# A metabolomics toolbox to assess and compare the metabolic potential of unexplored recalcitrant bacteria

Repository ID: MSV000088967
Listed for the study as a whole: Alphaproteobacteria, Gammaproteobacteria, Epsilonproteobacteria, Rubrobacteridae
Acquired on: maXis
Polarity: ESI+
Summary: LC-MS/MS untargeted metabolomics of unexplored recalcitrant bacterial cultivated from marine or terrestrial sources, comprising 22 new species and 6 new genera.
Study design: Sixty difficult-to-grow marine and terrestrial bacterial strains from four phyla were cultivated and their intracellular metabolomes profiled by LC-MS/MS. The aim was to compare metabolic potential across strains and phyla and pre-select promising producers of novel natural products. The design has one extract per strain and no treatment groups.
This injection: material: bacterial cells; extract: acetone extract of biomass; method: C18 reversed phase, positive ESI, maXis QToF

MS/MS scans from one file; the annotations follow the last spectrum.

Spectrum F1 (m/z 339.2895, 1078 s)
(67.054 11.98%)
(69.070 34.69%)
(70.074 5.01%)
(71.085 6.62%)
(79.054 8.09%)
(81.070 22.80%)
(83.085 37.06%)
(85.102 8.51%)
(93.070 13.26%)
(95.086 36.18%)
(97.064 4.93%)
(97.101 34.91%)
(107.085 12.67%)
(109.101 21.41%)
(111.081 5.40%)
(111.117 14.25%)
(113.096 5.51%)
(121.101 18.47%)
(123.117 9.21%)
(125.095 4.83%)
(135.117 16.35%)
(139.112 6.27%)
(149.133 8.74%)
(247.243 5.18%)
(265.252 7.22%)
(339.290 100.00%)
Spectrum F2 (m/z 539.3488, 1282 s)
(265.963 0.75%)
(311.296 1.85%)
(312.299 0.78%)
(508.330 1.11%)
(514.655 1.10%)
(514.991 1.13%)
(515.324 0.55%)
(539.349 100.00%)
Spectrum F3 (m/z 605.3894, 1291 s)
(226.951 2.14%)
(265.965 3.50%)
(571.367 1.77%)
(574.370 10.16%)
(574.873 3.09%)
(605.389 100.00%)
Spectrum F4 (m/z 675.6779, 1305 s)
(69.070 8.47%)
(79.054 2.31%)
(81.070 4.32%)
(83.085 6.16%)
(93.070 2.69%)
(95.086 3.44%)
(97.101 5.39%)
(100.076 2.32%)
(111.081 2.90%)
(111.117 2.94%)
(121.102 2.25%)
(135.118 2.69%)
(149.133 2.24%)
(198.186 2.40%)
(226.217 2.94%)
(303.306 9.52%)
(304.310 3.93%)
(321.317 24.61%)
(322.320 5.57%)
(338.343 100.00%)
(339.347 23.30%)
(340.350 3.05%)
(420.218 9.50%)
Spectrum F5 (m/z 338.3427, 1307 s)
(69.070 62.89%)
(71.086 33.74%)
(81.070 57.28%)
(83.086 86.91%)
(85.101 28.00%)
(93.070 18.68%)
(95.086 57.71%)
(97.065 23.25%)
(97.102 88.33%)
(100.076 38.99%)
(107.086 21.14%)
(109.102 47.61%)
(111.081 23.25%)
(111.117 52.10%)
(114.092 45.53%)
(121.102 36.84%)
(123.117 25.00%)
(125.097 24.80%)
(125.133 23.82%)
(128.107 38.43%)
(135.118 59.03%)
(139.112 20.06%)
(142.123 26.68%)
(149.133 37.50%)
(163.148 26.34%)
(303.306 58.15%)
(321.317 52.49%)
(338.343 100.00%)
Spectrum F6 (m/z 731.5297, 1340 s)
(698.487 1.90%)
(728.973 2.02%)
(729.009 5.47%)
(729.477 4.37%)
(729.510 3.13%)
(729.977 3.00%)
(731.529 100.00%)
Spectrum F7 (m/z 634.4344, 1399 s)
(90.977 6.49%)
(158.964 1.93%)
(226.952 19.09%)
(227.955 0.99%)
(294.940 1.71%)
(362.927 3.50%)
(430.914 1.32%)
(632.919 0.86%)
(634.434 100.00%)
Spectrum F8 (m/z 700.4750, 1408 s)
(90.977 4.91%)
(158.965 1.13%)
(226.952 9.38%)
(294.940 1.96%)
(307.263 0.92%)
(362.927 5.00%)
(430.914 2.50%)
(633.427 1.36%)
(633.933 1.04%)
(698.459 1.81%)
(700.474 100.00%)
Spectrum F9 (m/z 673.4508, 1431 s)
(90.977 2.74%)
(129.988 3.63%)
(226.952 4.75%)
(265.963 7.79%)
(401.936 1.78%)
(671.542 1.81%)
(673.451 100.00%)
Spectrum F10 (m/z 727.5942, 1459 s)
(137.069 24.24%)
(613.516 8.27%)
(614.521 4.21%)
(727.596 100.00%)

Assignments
F1 (339.2895): Ion C21H39O3+, likely [M+H-H2O]+ of C21H40O4; structure open. Class: Glycerolipids.
Annotated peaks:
  m/z 67.054 C5H7+
  m/z 69.070 C5H9+
  m/z 71.085 C5H11+
  m/z 79.054 C6H7+
  m/z 81.070 C6H9+
  m/z 83.085 C6H11+
  m/z 85.102 C6H13+
  m/z 93.070 C7H9+
  m/z 95.086 C7H11+
  m/z 97.064 C6H9O+
  m/z 97.101 C7H13+
  m/z 107.085 C8H11+
  m/z 109.101 C8H13+
  m/z 111.081 C7H11O+
  m/z 111.117 C8H15+
  m/z 113.096 C7H13O+
  m/z 121.101 C9H13+
  m/z 123.117 C9H15+
  m/z 125.095 C8H13O+
  m/z 135.117 C10H15+
  m/z 139.112 C9H15O+
  m/z 149.133 C11H17+ (C10H22O3 lost)
  m/z 247.243 C18H31+ (C3H8O3 lost)
  m/z 265.252 C18H33O+ (C3H6O2 lost)
  m/z 339.290 C21H39O3+ precursor
F2 (539.3488): No confident match or formula.
F3 (605.3894): No annotation.
F4 (675.6779): The ion is C44H87N2O2+. Class: Fatty Acyls.
Annotated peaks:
  m/z 69.070 C5H9+
  m/z 81.070 C6H9+
  m/z 83.085 C6H11+
  m/z 97.101 C7H13+
  m/z 303.306 C22H39+
  m/z 321.317 C22H41O+
  m/z 338.343 C22H44NO+
F5 (338.3427): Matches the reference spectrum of FA 22:1 amide: C22H43NO, ion [M+H]+. The chain is known only by its carbons and double bonds. Class: fatty acid amide.
Annotated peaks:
  m/z 69.070 C5H9+
  m/z 71.086 C5H11+
  m/z 81.070 C6H9+
  m/z 83.086 C6H11+
  m/z 85.101 C6H13+
  m/z 93.070 C7H9+
  m/z 95.086 C7H11+
  m/z 97.065 C6H9O+
  m/z 97.102 C7H13+
  m/z 100.076 C5H10NO+
  m/z 107.086 C8H11+
  m/z 109.102 C8H13+
  m/z 111.081 C7H11O+
  m/z 111.117 C8H15+
  m/z 114.092 C6H12NO+
  m/z 121.102 C9H13+
  m/z 123.117 C9H15+
  m/z 125.097 C8H13O+
  m/z 125.133 C9H17+
  m/z 128.107 C7H14NO+
  m/z 135.118 C10H15+
  m/z 139.112 C9H15O+ (C13H29N lost)
  m/z 142.123 C8H16NO+ (C14H28 lost)
  m/z 149.133 C11H17+ (C11H27NO lost)
  m/z 163.148 C12H19+ (C10H25NO lost)
  m/z 303.306 C22H39+ (H2O + NH3 lost)
  m/z 321.317 C22H41O+ (NH3 lost)
  m/z 338.343 C22H44NO+ precursor
F6 (731.5297): No confident match or formula.
F7 (634.4344): Not annotated.
F8 (700.4750): Not annotated.
F9 (673.4508): Unassigned.
F10 (727.5942): Ion C43H80N2NaO5+, likely [M+Na]+ of C43H80N2O5; structure open. Class: Carboxylic acids and derivatives. This ion alone may not settle the call.
Annotated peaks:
  m/z 137.069 C5H10N2NaO+
  m/z 727.596 C43H80N2NaO5+ precursor
